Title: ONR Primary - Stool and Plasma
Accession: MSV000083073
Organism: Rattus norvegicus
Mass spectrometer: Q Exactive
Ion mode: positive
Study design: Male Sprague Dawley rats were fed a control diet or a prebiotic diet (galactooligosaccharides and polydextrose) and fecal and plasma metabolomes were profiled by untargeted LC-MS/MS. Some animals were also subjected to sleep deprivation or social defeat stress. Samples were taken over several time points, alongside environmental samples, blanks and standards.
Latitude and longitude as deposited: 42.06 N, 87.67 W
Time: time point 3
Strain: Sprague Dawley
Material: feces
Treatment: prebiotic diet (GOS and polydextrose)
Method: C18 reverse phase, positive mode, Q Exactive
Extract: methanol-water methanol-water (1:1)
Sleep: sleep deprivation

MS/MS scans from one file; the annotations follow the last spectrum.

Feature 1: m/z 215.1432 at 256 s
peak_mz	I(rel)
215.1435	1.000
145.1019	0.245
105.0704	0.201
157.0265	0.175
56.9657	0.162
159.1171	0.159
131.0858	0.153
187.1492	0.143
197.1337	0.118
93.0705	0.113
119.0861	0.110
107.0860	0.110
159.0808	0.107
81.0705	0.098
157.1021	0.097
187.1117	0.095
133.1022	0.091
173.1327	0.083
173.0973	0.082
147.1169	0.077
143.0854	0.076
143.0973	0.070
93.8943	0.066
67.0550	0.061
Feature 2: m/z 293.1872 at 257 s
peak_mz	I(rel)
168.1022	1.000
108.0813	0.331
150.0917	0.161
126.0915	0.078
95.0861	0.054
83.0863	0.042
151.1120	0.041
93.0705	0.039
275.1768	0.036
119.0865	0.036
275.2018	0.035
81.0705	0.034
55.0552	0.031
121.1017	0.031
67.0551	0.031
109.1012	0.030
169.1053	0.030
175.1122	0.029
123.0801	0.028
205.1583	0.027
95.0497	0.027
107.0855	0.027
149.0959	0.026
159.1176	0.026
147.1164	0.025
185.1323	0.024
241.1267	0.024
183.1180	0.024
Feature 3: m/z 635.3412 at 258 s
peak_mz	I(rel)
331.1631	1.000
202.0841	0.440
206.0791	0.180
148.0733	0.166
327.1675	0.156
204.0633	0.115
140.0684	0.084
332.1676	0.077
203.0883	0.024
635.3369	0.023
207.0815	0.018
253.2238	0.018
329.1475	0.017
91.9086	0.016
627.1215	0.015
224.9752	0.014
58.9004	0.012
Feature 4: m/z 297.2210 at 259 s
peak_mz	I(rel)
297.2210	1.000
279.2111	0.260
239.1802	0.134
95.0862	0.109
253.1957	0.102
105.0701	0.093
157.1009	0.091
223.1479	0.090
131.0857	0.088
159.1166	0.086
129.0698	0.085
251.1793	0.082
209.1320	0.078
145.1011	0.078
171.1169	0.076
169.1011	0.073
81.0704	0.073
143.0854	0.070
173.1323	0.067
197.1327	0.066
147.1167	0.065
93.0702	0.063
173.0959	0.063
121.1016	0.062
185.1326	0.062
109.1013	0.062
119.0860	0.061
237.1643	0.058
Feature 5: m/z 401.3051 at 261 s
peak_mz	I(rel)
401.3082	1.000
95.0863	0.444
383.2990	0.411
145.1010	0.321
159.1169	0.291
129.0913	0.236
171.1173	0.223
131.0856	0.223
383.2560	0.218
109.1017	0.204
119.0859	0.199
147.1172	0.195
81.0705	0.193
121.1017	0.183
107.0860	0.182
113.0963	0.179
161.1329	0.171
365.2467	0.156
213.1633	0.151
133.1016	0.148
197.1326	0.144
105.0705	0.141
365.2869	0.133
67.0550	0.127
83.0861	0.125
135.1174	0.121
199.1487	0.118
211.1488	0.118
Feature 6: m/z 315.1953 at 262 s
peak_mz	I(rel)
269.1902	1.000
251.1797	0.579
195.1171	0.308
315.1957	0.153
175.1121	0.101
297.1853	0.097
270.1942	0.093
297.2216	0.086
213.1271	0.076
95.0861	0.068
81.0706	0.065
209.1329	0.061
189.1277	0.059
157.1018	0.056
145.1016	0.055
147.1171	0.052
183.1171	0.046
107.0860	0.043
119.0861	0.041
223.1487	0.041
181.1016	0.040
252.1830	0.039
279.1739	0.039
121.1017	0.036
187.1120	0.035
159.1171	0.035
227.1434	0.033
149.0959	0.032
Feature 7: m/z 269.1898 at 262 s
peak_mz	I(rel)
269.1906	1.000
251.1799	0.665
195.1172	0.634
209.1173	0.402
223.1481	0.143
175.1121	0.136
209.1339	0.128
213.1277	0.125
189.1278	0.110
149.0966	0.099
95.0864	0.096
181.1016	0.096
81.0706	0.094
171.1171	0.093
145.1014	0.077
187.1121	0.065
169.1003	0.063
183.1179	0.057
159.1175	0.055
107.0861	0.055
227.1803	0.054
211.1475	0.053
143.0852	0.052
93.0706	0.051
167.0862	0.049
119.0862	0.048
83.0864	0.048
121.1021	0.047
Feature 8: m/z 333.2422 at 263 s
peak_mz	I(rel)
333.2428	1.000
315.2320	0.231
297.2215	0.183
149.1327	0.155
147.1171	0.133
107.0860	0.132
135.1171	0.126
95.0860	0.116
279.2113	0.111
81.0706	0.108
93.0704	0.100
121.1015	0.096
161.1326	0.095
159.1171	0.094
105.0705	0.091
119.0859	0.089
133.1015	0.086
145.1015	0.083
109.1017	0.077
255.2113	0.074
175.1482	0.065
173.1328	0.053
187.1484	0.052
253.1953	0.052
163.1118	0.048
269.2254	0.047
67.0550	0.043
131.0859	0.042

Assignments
1 (215.1432): The ion is C15H19O+. Confidence 1.00.
Peak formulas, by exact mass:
- 67.0550: C5H7+
- 81.0705: C6H9+
- 93.0705: C7H9+
- 105.0704: C8H9+
- 107.0860: C8H11+
- 119.0861: C9H11+
- 131.0858: C10H11+
- 133.1022: C10H13+
- 143.0854: C11H11+
- 145.1019: C11H13+
- 147.1169: C11H15+
- 157.1021: C12H13+
- 159.0808: C11H11O+
- 159.1171: C12H15+
- 173.0973: C12H13O+
- 173.1327: C13H17+
- 187.1117: C13H15O+
- 187.1492: C14H19+
- 197.1337: C15H17+
- 215.1435: C15H19O+ (precursor)
2 (293.1872): The ion is C16H25N2O3+. Confidence 0.98.
Peak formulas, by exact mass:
- 83.0863: C6H11+
- 95.0861: C7H11+
- 108.0813: C7H10N+
- 126.0915: C7H12NO+
- 150.0917: C9H12NO+
- 151.1120: C10H15O+
- 168.1022: C9H14NO2+
3 (635.3412): No confident match or formula.
4 (297.2210): The ion is C21H29O+. Likely class: Steroids and steroid derivatives.
Chance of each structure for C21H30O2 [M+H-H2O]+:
- 16-Dehydropregnenolone, CC(=O)C1=CCC2C3CC=C4CC(O)CCC4(C)C3CCC12C 15%
- 3alpha-Ethynyl-3-hydroxy-5alpha-androstan-17-one, C#CC1(O)CCC2(C)C(CCC3C4CCC(=O)C4(C)CCC32)C1 6%
- 17-alpha-Pregn-5-en-20-yne-3-beta,17-beta-diol, C#CC1(O)CCC2C3CC=C4CC(O)CCC4(C)C3CCC21C 5%
- C#CCC12CCC3C(CCC4CC(O)CCC43C)C1CCC2=O 5%
- CC12CCC3C(CC=C4CC(O)CCC43C)C1CCC2=CC=O 4%
- none of these 65%
Peak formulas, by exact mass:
- 81.0704: C6H9+
- 93.0702: C7H9+
- 95.0862: C7H11+
- 105.0701: C8H9+
- 109.1013: C8H13+
- 119.0860: C9H11+
- 121.1016: C9H13+
- 129.0698: C10H9+
- 131.0857: C10H11+
- 143.0854: C11H11+
- 145.1011: C11H13+
- 147.1167: C11H15+
- 157.1009: C12H13+
- 159.1166: C12H15+
- 169.1011: C13H13+
- 171.1169: C13H15+
- 173.0959: C12H13O+
- 173.1323: C13H17+
- 185.1326: C14H17+
- 197.1327: C15H17+
- 223.1479: C17H19+
- 237.1643: C18H21+
- 239.1802: C18H23+
- 251.1793: C19H23+
- 253.1957: C19H25+
- 279.2111: C21H27+
- 297.2210: C21H29O+ (precursor)
5 (401.3051): The ion is C26H41O3+. Likely class: Steroids and steroid derivatives. Confidence 1.00.
Peak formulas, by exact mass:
- 67.0550: C5H7+
- 81.0705: C6H9+
- 83.0861: C6H11+
- 95.0863: C7H11+
- 105.0705: C8H9+
- 107.0860: C8H11+
- 109.1017: C8H13+
- 113.0963: C7H13O+
- 119.0859: C9H11+
- 121.1017: C9H13+
- 129.0913: C7H13O2+
- 131.0856: C10H11+
- 133.1016: C10H13+
- 135.1174: C10H15+
- 145.1010: C11H13+
- 147.1172: C11H15+
- 159.1169: C12H15+
- 161.1329: C12H17+
- 171.1173: C13H15+
- 197.1326: C15H17+
- 199.1487: C15H19+
- 211.1488: C16H19+
- 401.3082: C26H41O3+ (precursor)
6 (315.1953): The ion is C20H27O3+. Likely class: Prenol lipids. Confidence 1.00.
Peak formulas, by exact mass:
- 81.0706: C6H9+
- 95.0861: C7H11+
- 107.0860: C8H11+
- 119.0861: C9H11+
- 145.1016: C11H13+
- 147.1171: C11H15+
- 157.1018: C12H13+
- 175.1121: C12H15O+
- 183.1171: C14H15+
- 189.1277: C13H17O+
- 195.1171: C15H15+
- 209.1329: C16H17+
- 213.1271: C15H17O+
- 223.1487: C17H19+
- 251.1797: C19H23+
- 269.1902: C19H25O+
- 297.1853: C20H25O2+
- 315.1957: C20H27O3+ (precursor)
7 (269.1898): The ion is C19H25O+. Confidence 1.00.
Peak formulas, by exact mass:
- 81.0706: C6H9+
- 83.0864: C6H11+
- 93.0706: C7H9+
- 95.0864: C7H11+
- 107.0861: C8H11+
- 119.0862: C9H11+
- 121.1021: C9H13+
- 143.0852: C11H11+
- 145.1014: C11H13+
- 149.0966: C10H13O+
- 159.1175: C12H15+
- 167.0862: C13H11+
- 171.1171: C13H15+
- 175.1121: C12H15O+
- 181.1016: C14H13+
- 183.1179: C14H15+
- 187.1121: C13H15O+
- 189.1278: C13H17O+
- 195.1172: C15H15+
- 209.1339: C16H17+
- 213.1277: C15H17O+
- 223.1481: C17H19+
- 227.1803: C17H23+
- 251.1799: C19H23+
- 269.1906: C19H25O+ (precursor)
8 (333.2422): Tentative: Alfaxalone (C21H32O3, [M+H]+), CC(=O)C1CCC2C3CCC4CC(O)CCC4(C)C3C(=O)CC12C, or a close isomer.
Peak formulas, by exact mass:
- 67.0550: C5H7+
- 81.0706: C6H9+
- 93.0704: C7H9+
- 95.0860: C7H11+
- 105.0705: C8H9+
- 107.0860: C8H11+
- 109.1017: C8H13+
- 119.0859: C9H11+
- 121.1015: C9H13+
- 131.0859: C10H11+
- 133.1015: C10H13+
- 135.1171: C10H15+
- 145.1015: C11H13+
- 147.1171: C11H15+
- 149.1327: C11H17+
- 159.1171: C12H15+
- 173.1328: C13H17+
- 255.2113: C19H27+
- 279.2113: C21H27+
- 297.2215: C21H29O+
- 315.2320: C21H31O2+
- 333.2428: C21H33O3+ (precursor)
